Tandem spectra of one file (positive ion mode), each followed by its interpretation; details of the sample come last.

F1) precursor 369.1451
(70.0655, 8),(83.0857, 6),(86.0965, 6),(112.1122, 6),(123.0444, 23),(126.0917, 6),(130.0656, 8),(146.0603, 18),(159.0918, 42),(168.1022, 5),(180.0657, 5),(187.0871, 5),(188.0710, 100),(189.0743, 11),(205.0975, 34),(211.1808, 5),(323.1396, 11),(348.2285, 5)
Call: Likely formula C20H20N2O5 ([M+H]+, ion C20H21N2O5+). Likely class: Carboxylic acids and derivatives. Eluted at 3.3 min.
Peaks: 70.0655 C4H8N+; 83.0857 C6H11+; 86.0965 C5H12N+; 112.1122 C7H14N+; 123.0444 C7H7O2+; 126.0917 C7H12NO+; 130.0656 C9H8N+; 146.0603 C9H8NO+; 159.0918 C10H11N2+; 168.1022 C9H14NO2+; 180.0657 C9H10NO3+; 187.0871 C11H11N2O+; 188.0710 C11H10NO2+; 205.0975 C11H13N2O2+; 323.1396 C19H19N2O3+
Ranked candidates for C20H20N2O5 [M+H]+: O=C(CCc1ccc(O)c(O)c1)NC(Cc1c[nH]c2ccccc12)C(=O)O (in silico) 20%; not listed 80%

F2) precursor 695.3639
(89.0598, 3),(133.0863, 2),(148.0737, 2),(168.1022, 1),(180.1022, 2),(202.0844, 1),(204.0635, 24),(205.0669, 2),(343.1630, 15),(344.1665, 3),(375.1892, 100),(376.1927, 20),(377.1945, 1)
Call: Not annotated. Eluted at 3.3 min.

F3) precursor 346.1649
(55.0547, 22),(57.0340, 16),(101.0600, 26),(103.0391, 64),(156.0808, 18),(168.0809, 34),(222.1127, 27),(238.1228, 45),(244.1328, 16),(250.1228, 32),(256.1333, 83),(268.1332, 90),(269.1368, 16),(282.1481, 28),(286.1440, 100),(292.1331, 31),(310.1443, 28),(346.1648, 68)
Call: Likely formula C19H23NO5 ([M+H]+, ion C19H24NO5+). Eluted at 3.4 min.
Peaks: 55.0547 C4H7+; 57.0340 C3H5O+; 101.0600 C5H9O2+; 103.0391 C4H7O3+; 156.0808 C11H10N+; 168.0809 C12H10N+; 222.1127 C12H16NO3+; 238.1228 C16H16NO+; 244.1328 C15H18NO2+; 250.1228 C17H16NO+; 256.1333 C16H18NO2+; 268.1332 C17H18NO2+; 286.1440 C17H20NO3+; 292.1331 C19H18NO2+; 310.1443 C19H20NO3+; 346.1648 C19H24NO5+ precursor

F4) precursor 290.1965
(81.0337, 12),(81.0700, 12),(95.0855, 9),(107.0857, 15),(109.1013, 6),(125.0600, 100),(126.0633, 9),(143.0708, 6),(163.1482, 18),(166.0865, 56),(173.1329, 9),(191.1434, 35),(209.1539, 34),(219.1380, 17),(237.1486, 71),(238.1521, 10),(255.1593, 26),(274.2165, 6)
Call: Likely formula C14H24O5 ([M+NH4]+, ion C14H28NO5+). Eluted at 3.5 min.
Peaks: 81.0337 C5H5O+; 81.0700 C6H9+; 95.0855 C7H11+; 107.0857 C8H11+; 109.1013 C8H13+; 125.0600 C7H9O2+; 143.0708 C7H11O3+; 163.1482 C12H19+; 173.1329 C13H17+; 191.1434 C13H19O+; 209.1539 C13H21O2+; 219.1380 C14H19O2+; 237.1486 C14H21O3+; 255.1593 C14H23O4+

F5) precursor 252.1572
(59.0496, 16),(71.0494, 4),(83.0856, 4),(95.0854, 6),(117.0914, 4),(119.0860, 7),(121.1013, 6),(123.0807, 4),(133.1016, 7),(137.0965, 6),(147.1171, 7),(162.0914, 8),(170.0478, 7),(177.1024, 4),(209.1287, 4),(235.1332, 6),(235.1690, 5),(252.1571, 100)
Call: Likely formula C12H23NO3 ([M+Na]+, ion C12H23NNaO3+). Likely class: Fatty Acyls. Another ion of the same compound would help confirm this. Eluted at 3.5 min.
Peaks: 59.0496 C3H7O+; 71.0494 C4H7O+; 83.0856 C6H11+; 95.0854 C7H11+; 117.0914 C6H13O2+; 119.0860 C9H11+; 121.1013 C9H13+; 123.0807 C8H11O+; 133.1016 C10H13+; 137.0965 C9H13O+; 147.1171 C11H15+; 252.1571 C12H23NNaO3+ precursor

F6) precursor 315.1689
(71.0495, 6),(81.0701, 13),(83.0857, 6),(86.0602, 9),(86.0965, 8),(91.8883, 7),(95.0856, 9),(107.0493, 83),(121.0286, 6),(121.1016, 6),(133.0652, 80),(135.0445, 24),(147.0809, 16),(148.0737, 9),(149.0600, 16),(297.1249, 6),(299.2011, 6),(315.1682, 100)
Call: Composition C16H24N2NaO3+; not identified further. Another ion of the same compound would help confirm this. Eluted at 3.6 min.
Peaks: 71.0495 C4H7O+; 81.0701 C6H9+; 83.0857 C6H11+; 86.0602 C4H8NO+; 86.0965 C5H12N+; 95.0856 C7H11+; 107.0493 C7H7O+; 121.0286 C7H5O2+; 121.1016 C9H13+; 133.0652 C9H9O+; 135.0445 C8H7O2+; 147.0809 C10H11O+; 148.0737 C7H11NNaO+; 149.0600 C9H9O2+; 315.1682 C16H24N2NaO3+ precursor

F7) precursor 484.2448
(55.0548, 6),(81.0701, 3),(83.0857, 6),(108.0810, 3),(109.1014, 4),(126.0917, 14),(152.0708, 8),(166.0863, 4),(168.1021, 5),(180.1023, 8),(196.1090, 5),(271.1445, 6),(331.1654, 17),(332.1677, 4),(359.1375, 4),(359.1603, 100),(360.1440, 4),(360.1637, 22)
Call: Composition C26H34N3O6+; not identified further. Likely class: Tetrapyrroles and derivatives. Eluted at 3.6 min.
Peaks: 55.0548 C4H7+; 83.0857 C6H11+; 126.0917 C7H12NO+; 152.0708 C8H10NO2+; 166.0863 C9H12NO2+; 168.1021 C9H14NO2+; 180.1023 C10H14NO2+; 196.1090 C9H14N3O2+; 271.1445 C16H19N2O2+; 331.1654 C18H23N2O4+; 359.1603 C19H23N2O5+; 360.1440 C19H22NO6+

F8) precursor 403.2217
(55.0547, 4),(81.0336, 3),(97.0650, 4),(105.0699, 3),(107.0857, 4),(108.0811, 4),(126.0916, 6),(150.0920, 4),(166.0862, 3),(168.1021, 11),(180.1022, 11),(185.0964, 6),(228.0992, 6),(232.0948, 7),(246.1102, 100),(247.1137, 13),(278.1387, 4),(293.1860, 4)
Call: Unknown. Eluted at 3.6 min.

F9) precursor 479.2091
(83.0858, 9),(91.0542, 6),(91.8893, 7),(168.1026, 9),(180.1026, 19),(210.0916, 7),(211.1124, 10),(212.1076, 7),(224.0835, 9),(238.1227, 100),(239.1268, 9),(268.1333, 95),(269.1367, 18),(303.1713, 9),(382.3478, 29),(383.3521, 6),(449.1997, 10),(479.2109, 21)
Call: Likely formula C28H31ClN2O3 ([M+H]+, ion C28H32ClN2O3+). Likely class: Benzene and substituted derivatives. Eluted at 3.6 min.
Peaks: 83.0858 C6H11+; 91.0542 C7H7+; 168.1026 C9H14NO2+; 180.1026 C10H14NO2+; 210.0916 C14H12NO+; 211.1124 C15H15O+; 212.1076 C14H14NO+; 224.0835 C12H15ClNO+; 238.1227 C16H16NO+; 268.1333 C17H18NO2+; 303.1713 C17H23N2O3+; 449.1997 C27H30ClN2O2+; 479.2109 C28H32ClN2O3+ precursor

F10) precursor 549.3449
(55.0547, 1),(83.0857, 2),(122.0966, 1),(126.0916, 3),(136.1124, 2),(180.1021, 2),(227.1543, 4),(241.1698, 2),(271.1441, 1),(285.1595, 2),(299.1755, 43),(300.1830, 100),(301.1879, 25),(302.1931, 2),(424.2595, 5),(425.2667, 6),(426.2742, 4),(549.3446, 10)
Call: No annotation. Eluted at 3.7 min.

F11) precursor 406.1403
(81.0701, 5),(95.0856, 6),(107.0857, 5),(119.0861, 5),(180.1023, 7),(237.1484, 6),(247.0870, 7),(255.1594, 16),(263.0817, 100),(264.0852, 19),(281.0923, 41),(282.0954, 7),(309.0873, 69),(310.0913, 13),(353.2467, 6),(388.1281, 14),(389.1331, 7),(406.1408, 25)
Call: Likely formula C22H19N3O5 ([M+H]+, ion C22H20N3O5+). Eluted at 3.7 min.
Peaks: 81.0701 C6H9+; 95.0856 C7H11+; 107.0857 C8H11+; 119.0861 C9H11+; 180.1023 C10H14NO2+; 247.0870 C16H11N2O+; 263.0817 C16H11N2O2+; 281.0923 C16H13N2O3+; 309.0873 C17H13N2O4+; 406.1408 C22H20N3O5+ precursor
Ranked candidates for C22H19N3O5 [M+H]+: O=C(O)C1CCCN1C(=O)c1cc2c([nH]c3ccccc32)c(-c2ccc(CO)o2)n1 (in silico) 16%; O=C(O)C1CCCN1C(=O)c1cccc(Nc2c(Nc3ccccc3)c(=O)c2=O)c1 4%; not listed 80%

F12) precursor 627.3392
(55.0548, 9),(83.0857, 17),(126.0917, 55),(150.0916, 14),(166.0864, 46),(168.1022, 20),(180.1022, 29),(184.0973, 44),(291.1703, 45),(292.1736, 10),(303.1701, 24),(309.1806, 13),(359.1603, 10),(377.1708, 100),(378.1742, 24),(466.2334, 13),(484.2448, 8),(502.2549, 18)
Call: Likely formula C33H46N4O8 ([M+H]+, ion C33H47N4O8+). Likely class: Tetrapyrroles and derivatives. Eluted at 3.8 min.
Peaks: 55.0548 C4H7+; 83.0857 C6H11+; 126.0917 C7H12NO+; 150.0916 C9H12NO+; 166.0864 C9H12NO2+; 168.1022 C9H14NO2+; 180.1022 C10H14NO2+; 184.0973 C9H14NO3+; 291.1703 C16H23N2O3+; 303.1701 C17H23N2O3+; 309.1806 C16H25N2O4+; 359.1603 C19H23N2O5+; 377.1708 C19H25N2O6+; 466.2334 C26H32N3O5+; 484.2448 C26H34N3O6+; 502.2549 C26H36N3O7+

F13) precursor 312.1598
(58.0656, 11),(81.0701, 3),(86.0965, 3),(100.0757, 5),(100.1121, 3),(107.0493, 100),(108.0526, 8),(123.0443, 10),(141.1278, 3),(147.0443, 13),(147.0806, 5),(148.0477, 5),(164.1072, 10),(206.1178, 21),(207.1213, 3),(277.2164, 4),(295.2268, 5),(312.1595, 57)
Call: Composition C19H22NO3+; not identified further. May be an in-source fragment. Eluted at 3.8 min.
Peaks: 58.0656 C3H8N+; 100.0757 C5H10NO+; 107.0493 C7H7O+; 123.0443 C7H7O2+; 147.0443 C9H7O2+; 147.0806 C10H11O+; 164.1072 C10H14NO+; 206.1178 C12H16NO2+; 312.1595 C19H22NO3+ precursor

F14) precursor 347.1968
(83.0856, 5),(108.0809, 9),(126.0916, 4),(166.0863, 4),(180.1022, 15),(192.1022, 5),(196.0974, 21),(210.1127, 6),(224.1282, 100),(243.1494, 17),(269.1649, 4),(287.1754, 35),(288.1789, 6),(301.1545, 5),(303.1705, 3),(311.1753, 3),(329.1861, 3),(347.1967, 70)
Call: Likely formula C19H26N2O4 ([M+H]+, ion C19H27N2O4+). Eluted at 3.8 min.
Peaks: 83.0856 C6H11+; 108.0809 C7H10N+; 126.0916 C7H12NO+; 180.1022 C10H14NO2+; 192.1022 C11H14NO2+; 196.0974 C10H14NO3+; 210.1127 C11H16NO3+; 224.1282 C12H18NO3+; 243.1494 C15H19N2O+; 269.1649 C17H21N2O+; 287.1754 C17H23N2O2+; 301.1545 C17H21N2O3+; 347.1967 C19H27N2O4+ precursor

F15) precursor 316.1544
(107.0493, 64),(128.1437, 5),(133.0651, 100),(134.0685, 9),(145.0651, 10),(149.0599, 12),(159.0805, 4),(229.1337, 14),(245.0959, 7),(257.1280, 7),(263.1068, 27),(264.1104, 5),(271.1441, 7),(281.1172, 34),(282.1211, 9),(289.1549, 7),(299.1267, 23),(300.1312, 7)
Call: Composition C18H22NO4+; not identified further. Likely class: Furanoid lignans. Eluted at 3.8 min.
Peaks: 107.0493 C7H7O+; 133.0651 C9H9O+; 145.0651 C10H9O+; 149.0599 C9H9O2+; 159.0805 C11H11O+; 245.0959 C18H13O+; 263.1068 C18H15O2+; 281.1172 C18H17O3+

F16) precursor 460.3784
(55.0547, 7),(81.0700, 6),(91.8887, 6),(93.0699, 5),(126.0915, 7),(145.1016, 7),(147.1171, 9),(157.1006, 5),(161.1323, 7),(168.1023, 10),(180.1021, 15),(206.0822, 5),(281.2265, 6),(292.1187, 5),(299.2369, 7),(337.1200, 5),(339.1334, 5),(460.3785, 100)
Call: Ion formula probably C29H50NO3+. Likely class: Steroids and steroid derivatives. Eluted at 3.8 min.
Peaks: 55.0547 C4H7+; 81.0700 C6H9+; 93.0699 C7H9+; 126.0915 C7H12NO+; 145.1016 C11H13+; 147.1171 C11H15+; 157.1006 C12H13+; 161.1323 C12H17+; 168.1023 C9H14NO2+; 180.1021 C10H14NO2+; 206.0822 C11H12NO3+; 299.2369 C21H31O+; 460.3785 C29H50NO3+ precursor

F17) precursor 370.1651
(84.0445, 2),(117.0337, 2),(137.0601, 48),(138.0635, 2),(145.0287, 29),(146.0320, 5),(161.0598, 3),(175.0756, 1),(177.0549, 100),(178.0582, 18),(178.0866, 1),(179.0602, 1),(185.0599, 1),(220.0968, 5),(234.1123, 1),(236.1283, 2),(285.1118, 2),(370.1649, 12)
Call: Composition C21H24NO5+; not identified further. Eluted at 3.9 min.
Peaks: 137.0601 C8H9O2+; 145.0287 C9H5O2+; 177.0549 C10H9O3+; 220.0968 C12H14NO3+; 370.1649 C21H24NO5+ precursor

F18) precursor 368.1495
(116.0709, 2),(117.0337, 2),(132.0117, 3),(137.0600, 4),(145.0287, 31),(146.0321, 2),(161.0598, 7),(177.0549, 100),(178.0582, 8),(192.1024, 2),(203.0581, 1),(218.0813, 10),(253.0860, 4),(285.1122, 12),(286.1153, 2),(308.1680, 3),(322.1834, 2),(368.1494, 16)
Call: Likely formula C21H21NO5 ([M+H]+, ion C21H22NO5+). Eluted at 4.0 min.
Peaks: 137.0600 C8H9O2+; 145.0287 C9H5O2+; 161.0598 C10H9O2+; 177.0549 C10H9O3+; 218.0813 C12H12NO3+; 285.1122 C17H17O4+; 368.1494 C21H22NO5+ precursor

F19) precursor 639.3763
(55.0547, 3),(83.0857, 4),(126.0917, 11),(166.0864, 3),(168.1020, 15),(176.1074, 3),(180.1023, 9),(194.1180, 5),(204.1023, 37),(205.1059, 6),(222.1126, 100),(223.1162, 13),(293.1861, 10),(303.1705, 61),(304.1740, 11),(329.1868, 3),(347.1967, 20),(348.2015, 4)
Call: Not annotated. Eluted at 4.0 min.

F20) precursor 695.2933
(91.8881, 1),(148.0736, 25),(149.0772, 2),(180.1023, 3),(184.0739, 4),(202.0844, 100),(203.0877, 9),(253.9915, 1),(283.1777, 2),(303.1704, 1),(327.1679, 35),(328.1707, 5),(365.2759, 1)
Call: No confident match or formula. Eluted at 4.2 min.

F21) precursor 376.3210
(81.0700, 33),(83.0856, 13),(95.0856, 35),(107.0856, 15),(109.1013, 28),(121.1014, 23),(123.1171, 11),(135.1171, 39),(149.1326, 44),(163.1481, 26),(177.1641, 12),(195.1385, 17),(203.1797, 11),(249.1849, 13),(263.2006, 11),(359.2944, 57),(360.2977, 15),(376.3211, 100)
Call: Composition C24H42NO2+; not identified further. Likely class: Steroids and steroid derivatives. Eluted at 4.2 min.
Peaks: 81.0700 C6H9+; 83.0856 C6H11+; 95.0856 C7H11+; 107.0856 C8H11+; 109.1013 C8H13+; 121.1014 C9H13+; 123.1171 C9H15+; 135.1171 C10H15+; 149.1326 C11H17+; 163.1481 C12H19+; 177.1641 C13H21+; 195.1385 C12H19O2+; 203.1797 C15H23+; 249.1849 C16H25O2+; 263.2006 C17H27O2+; 359.2944 C24H39O2+; 376.3211 C24H42NO2+ precursor

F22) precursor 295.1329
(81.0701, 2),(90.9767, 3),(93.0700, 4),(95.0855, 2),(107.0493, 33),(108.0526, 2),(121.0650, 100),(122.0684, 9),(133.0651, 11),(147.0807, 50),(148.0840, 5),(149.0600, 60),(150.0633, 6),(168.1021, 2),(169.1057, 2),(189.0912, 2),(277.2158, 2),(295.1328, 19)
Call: Composition C19H19O3+; not identified further. Eluted at 4.3 min.
Peaks: 93.0700 C7H9+; 107.0493 C7H7O+; 121.0650 C8H9O+; 133.0651 C9H9O+; 147.0807 C10H11O+; 149.0600 C9H9O2+; 295.1328 C19H19O3+ precursor

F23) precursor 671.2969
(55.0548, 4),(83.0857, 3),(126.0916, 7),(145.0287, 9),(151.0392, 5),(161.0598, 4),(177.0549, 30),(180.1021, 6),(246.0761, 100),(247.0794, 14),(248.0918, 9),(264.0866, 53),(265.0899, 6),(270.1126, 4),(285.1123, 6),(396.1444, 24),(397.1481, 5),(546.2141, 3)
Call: Unassigned. Eluted at 4.4 min.

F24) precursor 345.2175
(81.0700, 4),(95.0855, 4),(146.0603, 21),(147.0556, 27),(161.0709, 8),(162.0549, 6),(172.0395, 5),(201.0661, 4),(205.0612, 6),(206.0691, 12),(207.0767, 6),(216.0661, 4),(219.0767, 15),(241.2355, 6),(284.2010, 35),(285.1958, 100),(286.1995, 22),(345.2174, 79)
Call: Likely formula C20H28N2O3 ([M+H]+, ion C20H29N2O3+). Eluted at 4.4 min.
Peaks: 81.0700 C6H9+; 95.0855 C7H11+; 146.0603 C9H8NO+; 147.0556 C8H7N2O+; 161.0709 C9H9N2O+; 162.0549 C9H8NO2+; 172.0395 C10H6NO2+; 201.0661 C11H9N2O2+; 205.0612 C10H9N2O3+; 206.0691 C10H10N2O3+•; 207.0767 C10H11N2O3+; 216.0661 C12H10NO3+; 219.0767 C11H11N2O3+; 284.2010 C19H26NO+; 285.1958 C18H25N2O+; 345.2174 C20H29N2O3+ precursor

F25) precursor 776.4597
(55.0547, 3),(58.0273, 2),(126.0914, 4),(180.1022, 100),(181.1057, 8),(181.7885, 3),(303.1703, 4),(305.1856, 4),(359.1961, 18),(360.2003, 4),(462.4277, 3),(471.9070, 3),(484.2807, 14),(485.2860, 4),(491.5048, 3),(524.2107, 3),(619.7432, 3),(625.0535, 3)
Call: No confident match or formula. Eluted at 4.4 min.

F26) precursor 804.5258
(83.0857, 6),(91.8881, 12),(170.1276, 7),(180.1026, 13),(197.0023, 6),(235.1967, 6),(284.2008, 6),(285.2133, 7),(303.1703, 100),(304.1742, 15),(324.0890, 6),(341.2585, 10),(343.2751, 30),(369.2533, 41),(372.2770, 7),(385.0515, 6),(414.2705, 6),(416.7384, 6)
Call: Unassigned. Eluted at 4.5 min.

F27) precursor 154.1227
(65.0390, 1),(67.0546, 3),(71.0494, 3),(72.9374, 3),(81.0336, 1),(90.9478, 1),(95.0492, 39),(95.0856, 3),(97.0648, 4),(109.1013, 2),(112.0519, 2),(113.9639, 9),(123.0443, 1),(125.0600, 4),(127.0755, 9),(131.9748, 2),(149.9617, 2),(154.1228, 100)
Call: Composition C9H16NO+; not identified further. Eluted at 4.5 min.
Peaks: 67.0546 C5H7+; 71.0494 C4H7O+; 95.0492 C6H7O+; 95.0856 C7H11+; 97.0648 C6H9O+; 109.1013 C8H13+; 154.1228 C9H16NO+ precursor

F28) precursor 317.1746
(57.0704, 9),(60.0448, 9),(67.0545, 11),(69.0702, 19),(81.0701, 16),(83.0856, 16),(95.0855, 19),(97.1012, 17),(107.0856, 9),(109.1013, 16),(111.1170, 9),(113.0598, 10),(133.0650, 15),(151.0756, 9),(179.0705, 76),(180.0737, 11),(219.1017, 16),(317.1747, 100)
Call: Composition C19H25O4+; not identified further. Eluted at 4.6 min.
Peaks: 57.0704 C4H9+; 67.0545 C5H7+; 69.0702 C5H9+; 81.0701 C6H9+; 83.0856 C6H11+; 95.0855 C7H11+; 97.1012 C7H13+; 107.0856 C8H11+; 109.1013 C8H13+; 111.1170 C8H15+; 113.0598 C6H9O2+; 133.0650 C9H9O+; 151.0756 C9H11O2+; 179.0705 C10H11O3+; 219.1017 C13H15O3+; 317.1747 C19H25O4+ precursor

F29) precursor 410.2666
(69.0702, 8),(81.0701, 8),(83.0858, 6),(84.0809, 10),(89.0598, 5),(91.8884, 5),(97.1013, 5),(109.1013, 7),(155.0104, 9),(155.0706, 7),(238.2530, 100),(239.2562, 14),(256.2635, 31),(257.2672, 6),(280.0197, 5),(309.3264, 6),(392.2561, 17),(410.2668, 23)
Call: Lipid LPE O-14:1 (C19H40NO6P, [M+H]+); chains and positions are not fixed. Eluted at 4.9 min.
Peaks: 69.0702 C5H9+; 81.0701 C6H9+; 83.0858 C6H11+; 84.0809 C5H10N+; 89.0598 C4H9O2+; 97.1013 C7H13+; 109.1013 C8H13+; 155.0104 C3H8O5P+; 155.0706 C8H11O3+; 238.2530 C16H32N+; 256.2635 C16H34NO+; 392.2561 C19H39NO5P+; 410.2668 C19H41NO6P+ precursor
